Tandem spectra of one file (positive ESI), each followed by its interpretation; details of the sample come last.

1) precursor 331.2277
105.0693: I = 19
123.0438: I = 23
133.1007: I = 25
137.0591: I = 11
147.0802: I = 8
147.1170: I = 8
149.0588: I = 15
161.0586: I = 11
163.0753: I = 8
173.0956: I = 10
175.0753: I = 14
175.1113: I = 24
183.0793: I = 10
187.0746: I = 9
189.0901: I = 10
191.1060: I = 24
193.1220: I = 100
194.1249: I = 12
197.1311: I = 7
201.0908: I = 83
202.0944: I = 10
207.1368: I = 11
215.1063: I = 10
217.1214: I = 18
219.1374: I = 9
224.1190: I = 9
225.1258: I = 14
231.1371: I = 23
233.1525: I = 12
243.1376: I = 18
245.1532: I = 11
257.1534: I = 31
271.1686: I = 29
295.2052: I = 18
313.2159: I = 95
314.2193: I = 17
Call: The ion is C21H31O3+. (p = 1.00). RT 9.3 min.
Fragment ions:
105.0693 C8H9+
123.0438 C7H7O2+
133.1007 C10H13+
137.0591 C8H9O2+
147.0802 C10H11O+
147.1170 C11H15+
149.0588 C9H9O2+
161.0586 C10H9O2+
163.0753 C10H11O2+
173.0956 C12H13O+
175.0753 C11H11O2+
175.1113 C12H15O+
187.0746 C12H11O2+
189.0901 C12H13O2+
191.1060 C12H15O2+
193.1220 C12H17O2+
197.1311 C15H17+
201.0908 C13H13O2+
207.1368 C13H19O2+
215.1063 C14H15O2+
217.1214 C14H17O2+
219.1374 C14H19O2+
231.1371 C15H19O2+
233.1525 C15H21O2+ (loss of C6H10O)
243.1376 C16H19O2+ (loss of C5H12O)
245.1532 C16H21O2+ (loss of C5H10O)
257.1534 C17H21O2+ (loss of C4H10O)
271.1686 C18H23O2+ (loss of C3H8O)
295.2052 C21H27O+ (loss of 2 H2O)
313.2159 C21H29O2+ (loss of H2O)

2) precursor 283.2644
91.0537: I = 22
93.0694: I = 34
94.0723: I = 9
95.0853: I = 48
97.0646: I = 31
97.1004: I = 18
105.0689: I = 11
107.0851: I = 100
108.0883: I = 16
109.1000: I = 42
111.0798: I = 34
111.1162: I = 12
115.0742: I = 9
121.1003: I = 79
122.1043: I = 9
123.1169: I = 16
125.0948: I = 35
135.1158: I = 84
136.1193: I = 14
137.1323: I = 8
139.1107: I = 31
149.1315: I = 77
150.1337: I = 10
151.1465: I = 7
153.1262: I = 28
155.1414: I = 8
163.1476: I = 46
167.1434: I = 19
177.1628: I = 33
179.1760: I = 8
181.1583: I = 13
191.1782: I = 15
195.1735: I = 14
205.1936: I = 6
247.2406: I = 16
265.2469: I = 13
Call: Ion formula probably C18H35O2+. Another ion of the same compound would help confirm this. (p = 0.81). RT 10.3 min.
Fragment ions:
91.0537 C7H7+
93.0694 C7H9+
95.0853 C7H11+
97.0646 C6H9O+
97.1004 C7H13+
105.0689 C8H9+
107.0851 C8H11+
109.1000 C8H13+
111.0798 C7H11O+
111.1162 C8H15+
115.0742 C6H11O2+
121.1003 C9H13+
123.1169 C9H15+
125.0948 C8H13O+
135.1158 C10H15+
137.1323 C10H17+
139.1107 C9H15O+
149.1315 C11H17+
153.1262 C10H17O+
167.1434 C11H19O+
181.1583 C12H21O+
195.1735 C13H23O+ (loss of C5H12O)
205.1936 C15H25+ (loss of C3H10O2)
247.2406 C18H31+ (loss of 2 H2O)

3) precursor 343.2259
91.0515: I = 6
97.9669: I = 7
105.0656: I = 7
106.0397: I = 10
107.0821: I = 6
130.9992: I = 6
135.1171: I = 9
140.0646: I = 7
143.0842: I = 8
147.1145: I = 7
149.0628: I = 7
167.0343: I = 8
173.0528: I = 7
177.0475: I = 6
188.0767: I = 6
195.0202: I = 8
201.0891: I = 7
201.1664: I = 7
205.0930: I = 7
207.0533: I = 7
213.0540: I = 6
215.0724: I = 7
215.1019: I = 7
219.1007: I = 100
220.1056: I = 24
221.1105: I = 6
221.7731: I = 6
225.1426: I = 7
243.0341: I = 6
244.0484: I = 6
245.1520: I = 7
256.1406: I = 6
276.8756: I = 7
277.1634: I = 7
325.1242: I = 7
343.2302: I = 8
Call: The ion is C22H31O3+. (p = 0.99). RT 10.7 min.
Ranked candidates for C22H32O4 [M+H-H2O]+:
Cannabigerolic acid, CCCCCc1cc(O)c(CC=C(C)CCC=C(C)C)c(O)c1C(=O)O 10%
none of these 90%
Fragment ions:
135.1171 C10H15+
143.0842 C11H11+
201.0891 C13H13O2+
219.1007 C13H15O3+
245.1520 C16H21O2+ (loss of C6H10O)

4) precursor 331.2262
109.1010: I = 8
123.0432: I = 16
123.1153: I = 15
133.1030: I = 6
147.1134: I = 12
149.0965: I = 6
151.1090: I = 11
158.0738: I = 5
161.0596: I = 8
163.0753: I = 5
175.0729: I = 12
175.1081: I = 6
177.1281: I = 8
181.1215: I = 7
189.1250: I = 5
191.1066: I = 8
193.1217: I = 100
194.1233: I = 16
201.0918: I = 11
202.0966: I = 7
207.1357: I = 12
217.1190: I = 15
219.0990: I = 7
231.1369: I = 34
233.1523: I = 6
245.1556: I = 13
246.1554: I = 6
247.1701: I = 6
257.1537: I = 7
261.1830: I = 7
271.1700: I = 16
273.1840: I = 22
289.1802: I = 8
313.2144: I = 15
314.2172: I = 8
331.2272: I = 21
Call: The ion is C21H31O3+. (p = 1.00). RT 10.3 min.
Ranked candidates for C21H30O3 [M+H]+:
8-Hydroxy-delta-9-THC, CCCCCc1cc(O)c2c(c1)OC(C)(C)C1CC(O)C(C)=CC21 7%
11-Hydroxy-THC, CCCCCc1cc(O)c2c(c1)OC(C)(C)C1CCC(CO)=CC21 4%
none of these 89%
Fragment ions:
109.1010 C8H13+
123.0432 C7H7O2+
149.0965 C10H13O+
161.0596 C10H9O2+
163.0753 C10H11O2+
181.1215 C11H17O2+
191.1066 C12H15O2+
193.1217 C12H17O2+
231.1369 C15H19O2+
233.1523 C15H21O2+ (loss of C6H10O)
257.1537 C17H21O2+ (loss of C4H10O)
261.1830 C17H25O2+ (loss of C4H6O)
271.1700 C18H23O2+ (loss of C3H8O)
273.1840 C18H25O2+ (loss of C3H6O)
289.1802 C18H25O3+ (loss of C3H6)
313.2144 C21H29O2+ (loss of H2O)
331.2272 C21H31O3+ precursor

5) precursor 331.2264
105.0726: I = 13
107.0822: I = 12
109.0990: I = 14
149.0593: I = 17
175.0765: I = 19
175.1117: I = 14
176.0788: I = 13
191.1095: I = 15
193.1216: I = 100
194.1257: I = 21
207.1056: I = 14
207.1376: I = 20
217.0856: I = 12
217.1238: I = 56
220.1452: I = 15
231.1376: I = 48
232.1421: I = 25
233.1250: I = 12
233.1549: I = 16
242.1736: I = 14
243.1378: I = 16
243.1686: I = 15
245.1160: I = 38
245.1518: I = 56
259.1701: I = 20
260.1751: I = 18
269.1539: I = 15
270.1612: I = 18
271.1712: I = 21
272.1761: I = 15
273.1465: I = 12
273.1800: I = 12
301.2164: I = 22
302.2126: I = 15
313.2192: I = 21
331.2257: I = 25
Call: The ion is C21H31O3+. (p = 0.99). RT 9.7 min.
Ranked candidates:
C=C(C)C(O)CCC1(C)C=Cc2c(O)cc(CCCCC)cc2O1 as [M+H]+ 15%
6beta-hydroxycannabidiol, C=C(C)C1CC(O)C(C)=CC1c1c(O)cc(CCCCC)cc1O as [M+H]+ 6%
CCCCCc1cc(O)c2c(c1)OC(C)(CCC1OC1(C)C)C=C2 as [M+H]+ 4%
CCCCCc1cc(O)c2c(c1)OC(C)(CCC(O)C(C)(C)O)C=C2 as [M+H-H2O]+ 3%
none of these 72%
Fragment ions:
149.0593 C9H9O2+
175.1117 C12H15O+
193.1216 C12H17O2+
207.1376 C13H19O2+
217.0856 C13H13O3+
220.1452 C14H20O2+•
231.1376 C15H19O2+
243.1378 C16H19O2+ (loss of C5H12O)
245.1160 C15H17O3+ (loss of C6H14)
245.1518 C16H21O2+ (loss of C5H10O)
260.1751 C17H24O2+•
269.1539 C18H21O2+ (loss of C3H10O)
270.1612 C18H22O2+•
272.1761 C18H24O2+•
273.1465 C17H21O3+ (loss of C4H10)
301.2164 C20H29O2+ (loss of CH2O)
331.2257 C21H31O3+ precursor

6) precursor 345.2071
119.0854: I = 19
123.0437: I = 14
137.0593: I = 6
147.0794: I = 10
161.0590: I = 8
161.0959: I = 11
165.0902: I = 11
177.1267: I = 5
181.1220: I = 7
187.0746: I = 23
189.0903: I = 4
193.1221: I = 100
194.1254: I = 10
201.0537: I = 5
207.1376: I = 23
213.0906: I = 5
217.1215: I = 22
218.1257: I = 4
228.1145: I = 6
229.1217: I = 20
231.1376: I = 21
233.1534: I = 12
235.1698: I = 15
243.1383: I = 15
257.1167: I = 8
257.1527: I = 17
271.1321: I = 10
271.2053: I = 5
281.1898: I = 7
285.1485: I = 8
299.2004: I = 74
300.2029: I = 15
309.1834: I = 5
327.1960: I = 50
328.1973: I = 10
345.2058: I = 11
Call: C21H28O4, [M+H]+: 11-Nor-9-carboxy-.DELTA.9-THC or an isomer (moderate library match). CCCCCc1cc(O)c2c(c1)OC(C)(C)C1CCC(C(=O)O)=CC21. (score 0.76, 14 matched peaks). RT 9.4 min.
Fragment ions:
119.0854 C9H11+
123.0437 C7H7O2+
147.0794 C10H11O+
161.0959 C11H13O+
165.0902 C10H13O2+
187.0746 C12H11O2+
193.1221 C12H17O2+
217.1215 C14H17O2+
229.1217 C15H17O2+
231.1376 C15H19O2+
257.1167 C16H17O3+ (loss of C5H12O)
257.1527 C17H21O2+ (loss of C4H8O2)
299.2004 C20H27O2+ (loss of CH2O2)
327.1960 C21H27O3+ (loss of H2O)
345.2058 C21H29O4+ precursor

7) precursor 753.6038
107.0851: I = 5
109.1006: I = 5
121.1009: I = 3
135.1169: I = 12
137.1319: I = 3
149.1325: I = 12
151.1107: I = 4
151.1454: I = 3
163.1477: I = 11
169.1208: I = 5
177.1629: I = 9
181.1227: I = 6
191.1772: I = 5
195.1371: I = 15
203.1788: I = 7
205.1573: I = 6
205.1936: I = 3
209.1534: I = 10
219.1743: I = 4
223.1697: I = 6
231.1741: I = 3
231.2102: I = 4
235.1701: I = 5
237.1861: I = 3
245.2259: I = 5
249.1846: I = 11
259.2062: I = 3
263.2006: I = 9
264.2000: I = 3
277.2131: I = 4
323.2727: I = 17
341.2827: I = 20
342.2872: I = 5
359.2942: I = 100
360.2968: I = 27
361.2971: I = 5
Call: The ion is C48H81O6+. Likely class: Steroids and steroid derivatives. (p = 1.00). RT 9.9 min.
Fragment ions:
107.0851 C8H11+
109.1006 C8H13+
135.1169 C10H15+
149.1325 C11H17+
151.1107 C10H15O+
163.1477 C12H19+
169.1208 C10H17O2+
177.1629 C13H21+
181.1227 C11H17O2+
195.1371 C12H19O2+
203.1788 C15H23+
205.1573 C14H21O+
209.1534 C13H21O2+
223.1697 C14H23O2+
231.2102 C17H27+
245.2259 C18H29+
249.1846 C16H25O2+
263.2006 C17H27O2+
323.2727 C24H35+
341.2827 C24H37O+
359.2942 C24H39O2+

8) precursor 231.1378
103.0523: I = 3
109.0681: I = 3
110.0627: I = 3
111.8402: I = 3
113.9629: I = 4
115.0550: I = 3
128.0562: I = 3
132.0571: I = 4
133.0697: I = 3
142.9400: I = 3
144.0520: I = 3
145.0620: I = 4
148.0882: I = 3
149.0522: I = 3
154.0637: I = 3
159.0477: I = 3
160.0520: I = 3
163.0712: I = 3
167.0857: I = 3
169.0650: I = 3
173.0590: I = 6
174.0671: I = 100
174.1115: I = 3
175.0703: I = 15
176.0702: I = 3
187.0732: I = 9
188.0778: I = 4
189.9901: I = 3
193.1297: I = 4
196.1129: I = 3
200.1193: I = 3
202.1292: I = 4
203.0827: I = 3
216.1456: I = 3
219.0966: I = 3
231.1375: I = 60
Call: The ion is C15H19O2+. May be an in-source fragment. (p = 0.98). RT 9.4 min.
Fragment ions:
173.0590 C11H9O2+ (loss of C4H10)
174.0671 C11H10O2+•
231.1375 C15H19O2+ precursor

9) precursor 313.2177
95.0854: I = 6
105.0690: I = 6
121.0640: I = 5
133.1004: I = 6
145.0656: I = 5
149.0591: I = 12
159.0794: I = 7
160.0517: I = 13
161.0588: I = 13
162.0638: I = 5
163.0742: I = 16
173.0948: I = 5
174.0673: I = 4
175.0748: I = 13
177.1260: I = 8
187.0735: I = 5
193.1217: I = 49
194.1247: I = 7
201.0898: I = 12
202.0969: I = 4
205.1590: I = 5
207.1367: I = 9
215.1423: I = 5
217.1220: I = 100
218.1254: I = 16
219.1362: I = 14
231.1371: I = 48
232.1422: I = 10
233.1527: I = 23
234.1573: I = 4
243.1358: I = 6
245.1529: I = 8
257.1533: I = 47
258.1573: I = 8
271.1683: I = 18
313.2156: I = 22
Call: The ion is C21H29O2+. (p = 0.95). RT 9.3 min.
Ranked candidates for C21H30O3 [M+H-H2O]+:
11-Hydroxy-THC, CCCCCc1cc(O)c2c(c1)OC(C)(C)C1CCC(CO)=CC21 31%
7-Hydroxycannabidiol, C=C(C)C1CCC(CO)=CC1c1c(O)cc(CCCCC)cc1O 14%
Cannabielsoin, C=C(C)C1CCC(C)(O)C2Oc3cc(CCCCC)cc(O)c3C12 12%
6beta-hydroxycannabidiol, C=C(C)C1CC(O)C(C)=CC1c1c(O)cc(CCCCC)cc1O 9%
CCCCCc1cc(O)c2c(c1)OC(C)(CC(O)C=C(C)C)C=C2 6%
none of these 28%
Fragment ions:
95.0854 C7H11+
105.0690 C8H9+
121.0640 C8H9O+
133.1004 C10H13+
149.0591 C9H9O2+
159.0794 C11H11O+
160.0517 C10H8O2+•
161.0588 C10H9O2+
163.0742 C10H11O2+
173.0948 C12H13O+
175.0748 C11H11O2+
177.1260 C12H17O+
193.1217 C12H17O2+
201.0898 C13H13O2+
205.1590 C14H21O+
207.1367 C13H19O2+
215.1423 C15H19O+ (loss of C6H10O)
217.1220 C14H17O2+ (loss of C7H12)
219.1362 C14H19O2+ (loss of C7H10)
231.1371 C15H19O2+ (loss of C6H10)
233.1527 C15H21O2+ (loss of C6H8)
243.1358 C16H19O2+ (loss of C5H10)
245.1529 C16H21O2+ (loss of C5H8)
257.1533 C17H21O2+ (loss of C4H8)
271.1683 C18H23O2+ (loss of C3H6)
313.2156 C21H29O2+ precursor

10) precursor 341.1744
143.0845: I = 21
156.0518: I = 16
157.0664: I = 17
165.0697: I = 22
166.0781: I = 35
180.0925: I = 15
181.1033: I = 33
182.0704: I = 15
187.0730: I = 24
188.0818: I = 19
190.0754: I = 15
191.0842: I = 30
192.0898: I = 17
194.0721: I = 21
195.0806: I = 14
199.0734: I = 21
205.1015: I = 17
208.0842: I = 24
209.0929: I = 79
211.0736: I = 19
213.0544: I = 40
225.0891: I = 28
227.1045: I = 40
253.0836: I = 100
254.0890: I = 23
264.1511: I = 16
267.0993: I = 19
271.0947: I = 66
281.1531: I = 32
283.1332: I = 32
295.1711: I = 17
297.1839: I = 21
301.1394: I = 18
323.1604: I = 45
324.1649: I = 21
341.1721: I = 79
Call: The ion is C21H25O4+. (p = 0.91). RT 9.7 min.
Ranked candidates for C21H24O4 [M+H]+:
CCCCCc1cc(O)c2c(c1)OC(C)(C)c1ccc(C(=O)O)cc1-2 10%
none of these 90%
Fragment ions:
143.0845 C11H11+
165.0697 C13H9+
166.0781 C13H10+•
180.0925 C14H12+•
188.0818 C12H12O2+•
191.0842 C15H11+
194.0721 C14H10O+•
195.0806 C14H11O+
205.1015 C16H13+
211.0736 C14H11O2+
213.0544 C13H9O3+
225.0891 C15H13O2+
227.1045 C15H15O2+
253.0836 C16H13O3+ (loss of C5H12O)
264.1511 C19H20O+•
267.0993 C17H15O3+ (loss of C4H10O)
271.0947 C16H15O4+ (loss of C5H10)
281.1531 C19H21O2+ (loss of C2H4O2)
283.1332 C18H19O3+ (loss of C3H6O)
297.1839 C20H25O2+ (loss of CO2)
341.1721 C21H25O4+ precursor

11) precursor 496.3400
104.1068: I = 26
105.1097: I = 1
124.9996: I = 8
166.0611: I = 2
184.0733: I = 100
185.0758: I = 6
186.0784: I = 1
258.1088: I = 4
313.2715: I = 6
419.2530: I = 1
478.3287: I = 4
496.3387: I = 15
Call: lysophosphatidylcholine; LPC 16:0; C24H50NO7P; [M+H]+. The spectrum gives chain length, not branching or attachment site. RT 9.1 min.
Fragment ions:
104.1068 C5H14NO+
124.9996 C2H6O4P+
184.0733 C5H15NO4P+
313.2715 C19H37O3+
478.3287 C24H49NO6P+ (loss of H2O)
496.3387 C24H51NO7P+ precursor

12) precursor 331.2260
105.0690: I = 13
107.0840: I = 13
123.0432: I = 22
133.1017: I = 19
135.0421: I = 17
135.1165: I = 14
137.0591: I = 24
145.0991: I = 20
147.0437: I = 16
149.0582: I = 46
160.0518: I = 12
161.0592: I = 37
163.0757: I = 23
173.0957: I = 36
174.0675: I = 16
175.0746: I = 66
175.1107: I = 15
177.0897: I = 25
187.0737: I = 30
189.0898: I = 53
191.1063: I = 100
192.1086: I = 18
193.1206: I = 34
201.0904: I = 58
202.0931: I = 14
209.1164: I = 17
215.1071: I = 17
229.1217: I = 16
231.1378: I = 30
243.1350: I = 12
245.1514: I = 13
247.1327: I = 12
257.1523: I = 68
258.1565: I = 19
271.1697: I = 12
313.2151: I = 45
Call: The ion is C21H31O3+. (p = 1.00). RT 9.2 min.
Fragment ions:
105.0690 C8H9+
123.0432 C7H7O2+
133.1017 C10H13+
135.1165 C10H15+
137.0591 C8H9O2+
147.0437 C9H7O2+
149.0582 C9H9O2+
160.0518 C10H8O2+•
161.0592 C10H9O2+
163.0757 C10H11O2+
173.0957 C12H13O+
174.0675 C11H10O2+•
175.0746 C11H11O2+
175.1107 C12H15O+
177.0897 C11H13O2+
187.0737 C12H11O2+
189.0898 C12H13O2+
191.1063 C12H15O2+
193.1206 C12H17O2+
201.0904 C13H13O2+
209.1164 C12H17O3+
215.1071 C14H15O2+
229.1217 C15H17O2+
231.1378 C15H19O2+
245.1514 C16H21O2+ (loss of C5H10O)
247.1327 C15H19O3+ (loss of C6H12)
257.1523 C17H21O2+ (loss of C4H10O)
271.1697 C18H23O2+ (loss of C3H8O)
313.2151 C21H29O2+ (loss of H2O)

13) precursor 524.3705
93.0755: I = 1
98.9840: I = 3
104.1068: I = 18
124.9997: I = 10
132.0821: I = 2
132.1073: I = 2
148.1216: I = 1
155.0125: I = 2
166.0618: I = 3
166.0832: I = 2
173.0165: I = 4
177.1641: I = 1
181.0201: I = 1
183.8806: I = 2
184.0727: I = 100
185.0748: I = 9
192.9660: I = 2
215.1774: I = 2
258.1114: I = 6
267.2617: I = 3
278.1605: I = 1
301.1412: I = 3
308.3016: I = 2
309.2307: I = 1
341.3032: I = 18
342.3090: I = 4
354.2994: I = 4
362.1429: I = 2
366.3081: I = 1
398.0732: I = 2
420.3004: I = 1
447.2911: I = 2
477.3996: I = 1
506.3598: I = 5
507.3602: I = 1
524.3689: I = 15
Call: Fragments are those of a lysophosphatidylcholine. Mass fits LPC 18:0, C26H54NO7P, as [M+H]+. RT 10.1 min.
Fragment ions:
104.1068 C5H14NO+
124.9997 C2H6O4P+
184.0727 C5H15NO4P+
341.3032 C21H41O3+
506.3598 C26H53NO6P+ (loss of H2O)
524.3689 C26H55NO7P+ precursor

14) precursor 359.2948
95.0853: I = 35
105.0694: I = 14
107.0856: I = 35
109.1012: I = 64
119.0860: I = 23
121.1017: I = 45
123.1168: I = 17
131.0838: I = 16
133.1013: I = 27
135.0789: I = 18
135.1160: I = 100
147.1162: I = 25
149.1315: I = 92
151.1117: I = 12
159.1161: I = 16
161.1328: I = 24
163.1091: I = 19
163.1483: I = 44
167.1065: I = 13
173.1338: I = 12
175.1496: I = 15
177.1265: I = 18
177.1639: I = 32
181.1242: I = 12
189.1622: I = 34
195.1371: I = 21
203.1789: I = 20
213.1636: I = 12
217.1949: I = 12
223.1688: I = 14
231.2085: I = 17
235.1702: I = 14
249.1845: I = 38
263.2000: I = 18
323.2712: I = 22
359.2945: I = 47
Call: The ion is C24H39O2+. Likely class: Steroids and steroid derivatives. (p = 1.00). RT 9.9 min.
Fragment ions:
95.0853 C7H11+
105.0694 C8H9+
107.0856 C8H11+
109.1012 C8H13+
119.0860 C9H11+
121.1017 C9H13+
123.1168 C9H15+
133.1013 C10H13+
135.1160 C10H15+
147.1162 C11H15+
149.1315 C11H17+
151.1117 C10H15O+
159.1161 C12H15+
161.1328 C12H17+
163.1483 C12H19+
167.1065 C10H15O2+
177.1265 C12H17O+
177.1639 C13H21+
189.1622 C14H21+
195.1371 C12H19O2+
203.1789 C15H23+
213.1636 C16H21+
217.1949 C16H25+
223.1688 C14H23O2+
231.2085 C17H27+
249.1845 C16H25O2+
263.2000 C17H27O2+ (loss of C7H12)
323.2712 C24H35+ (loss of 2 H2O)
359.2945 C24H39O2+ precursor

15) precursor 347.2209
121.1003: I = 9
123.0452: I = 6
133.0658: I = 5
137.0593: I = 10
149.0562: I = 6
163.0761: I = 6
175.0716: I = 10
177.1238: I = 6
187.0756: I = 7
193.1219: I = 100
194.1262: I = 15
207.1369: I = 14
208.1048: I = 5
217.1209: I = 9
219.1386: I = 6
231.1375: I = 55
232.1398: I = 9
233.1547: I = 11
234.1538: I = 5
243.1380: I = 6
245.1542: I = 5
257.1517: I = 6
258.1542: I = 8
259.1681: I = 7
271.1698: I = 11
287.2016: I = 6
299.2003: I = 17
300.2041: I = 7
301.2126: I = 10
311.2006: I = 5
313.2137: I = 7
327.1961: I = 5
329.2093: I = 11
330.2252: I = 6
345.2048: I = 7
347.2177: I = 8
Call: Ion C21H31O4+, likely [M+H]+ of C21H30O4; structure open. (p = 0.80). RT 9.4 min.
Ranked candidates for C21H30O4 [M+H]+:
Cannabitriol, CCCCCc1cc(O)c2c(c1)OC(C)(C)C1=C2C(O)C(C)(O)CC1 15%
Cannabimovone, C=C(C)C1CC(C(C)=O)C(O)C1c1c(O)cc(CCCCC)cc1O 5%
CCCCCc1cc(O)c2c(c1)OC(C)(C)C1CCC(OCO)=CC21 3%
none of these 77%
Fragment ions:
121.1003 C9H13+
137.0593 C8H9O2+
187.0756 C12H11O2+
193.1219 C12H17O2+
207.1369 C13H19O2+
217.1209 C14H17O2+
219.1386 C14H19O2+
231.1375 C15H19O2+
243.1380 C16H19O2+
245.1542 C16H21O2+
257.1517 C17H21O2+ (loss of C4H10O2)
259.1681 C17H23O2+ (loss of C4H8O2)
271.1698 C18H23O2+ (loss of C3H8O2)
299.2003 C20H27O2+ (loss of CH4O2)
311.2006 C21H27O2+ (loss of 2 H2O)
329.2093 C21H29O3+ (loss of H2O)
347.2177 C21H31O4+ precursor

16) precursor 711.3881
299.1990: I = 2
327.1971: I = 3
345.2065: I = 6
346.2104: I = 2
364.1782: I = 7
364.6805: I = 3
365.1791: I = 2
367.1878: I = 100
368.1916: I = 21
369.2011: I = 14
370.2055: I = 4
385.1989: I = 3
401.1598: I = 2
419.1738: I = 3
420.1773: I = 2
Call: The ion is C42H56NaO8+. Likely class: Prenol lipids. (p = 0.98). RT 9.4 min.
Fragment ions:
345.2065 C21H29O4+
369.2011 C21H30NaO4+

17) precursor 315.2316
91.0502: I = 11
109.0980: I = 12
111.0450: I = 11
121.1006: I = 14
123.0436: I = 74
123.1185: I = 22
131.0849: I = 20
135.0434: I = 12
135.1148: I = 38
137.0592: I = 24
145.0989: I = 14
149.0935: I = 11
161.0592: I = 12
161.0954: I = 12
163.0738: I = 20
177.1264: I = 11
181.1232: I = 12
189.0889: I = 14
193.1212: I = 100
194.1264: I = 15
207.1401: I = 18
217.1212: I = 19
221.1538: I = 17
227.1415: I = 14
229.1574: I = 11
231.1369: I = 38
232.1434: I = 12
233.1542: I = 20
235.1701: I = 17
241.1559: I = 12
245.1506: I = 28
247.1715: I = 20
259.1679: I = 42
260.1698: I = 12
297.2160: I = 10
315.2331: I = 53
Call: Ion C21H31O2+, likely [M+H]+ of C21H30O2; structure open. (p = 0.93). RT 10.6 min.
Ranked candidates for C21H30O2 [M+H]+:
Cannabidiol, C=C(C)C1CCC(C)=CC1c1c(O)cc(CCCCC)cc1O 17%
delta9-Tetrahydrocannabinol, CCCCCc1cc(O)c2c(c1)OC(C)(C)C1CCC(C)=CC21 15%
Abnormal cannabidiol, C=C(C)C1CCC(C)=CC1c1c(O)cc(O)cc1CCCCC 8%
Isotetrahydrocannabinol, C=C(C)C1CCC2(C)CC1c1c(O)cc(CCCCC)cc1O2 6%
CC=CC1CCC(C)=CC1c1c(O)cc(CCCCC)cc1O 4%
none of these 50%
Fragment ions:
121.1006 C9H13+
123.0436 C7H7O2+
131.0849 C10H11+
135.0434 C8H7O2+
137.0592 C8H9O2+
161.0592 C10H9O2+
161.0954 C11H13O+
163.0738 C10H11O2+
177.1264 C12H17O+
193.1212 C12H17O2+
217.1212 C14H17O2+ (loss of C7H14)
221.1538 C14H21O2+ (loss of C7H10)
227.1415 C16H19O+ (loss of C5H12O)
229.1574 C16H21O+ (loss of C5H10O)
231.1369 C15H19O2+ (loss of C6H12)
233.1542 C15H21O2+ (loss of C6H10)
259.1679 C17H23O2+ (loss of C4H8)
315.2331 C21H31O2+ precursor

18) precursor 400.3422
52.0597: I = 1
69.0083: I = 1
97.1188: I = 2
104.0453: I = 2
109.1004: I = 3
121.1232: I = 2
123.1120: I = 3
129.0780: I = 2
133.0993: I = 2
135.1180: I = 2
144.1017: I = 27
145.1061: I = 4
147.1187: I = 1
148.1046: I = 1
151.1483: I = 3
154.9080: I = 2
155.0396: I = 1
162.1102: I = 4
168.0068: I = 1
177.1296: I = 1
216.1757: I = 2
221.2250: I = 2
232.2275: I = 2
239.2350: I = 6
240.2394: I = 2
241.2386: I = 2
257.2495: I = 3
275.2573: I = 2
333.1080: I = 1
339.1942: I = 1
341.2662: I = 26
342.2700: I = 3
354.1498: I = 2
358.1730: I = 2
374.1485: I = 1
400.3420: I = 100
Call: The ion is C23H46NO4+. Likely class: Fatty Acyls. (p = 1.00). RT 9.6 min.
Fragment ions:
109.1004 C8H13+
144.1017 C7H14NO2+
151.1483 C11H19+
221.2250 C16H29+
232.2275 C13H30NO2+
239.2350 C16H31O+
275.2573 C16H35O3+
341.2662 C20H37O4+ (loss of C3H9N)
400.3420 C23H46NO4+ precursor

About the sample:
Listed for the study as a whole: Homo sapiens, Rattus norvegicus
Acquired on: maXis
Preparation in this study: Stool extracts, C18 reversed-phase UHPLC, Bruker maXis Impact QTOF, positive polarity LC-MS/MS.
Material: stool
Method: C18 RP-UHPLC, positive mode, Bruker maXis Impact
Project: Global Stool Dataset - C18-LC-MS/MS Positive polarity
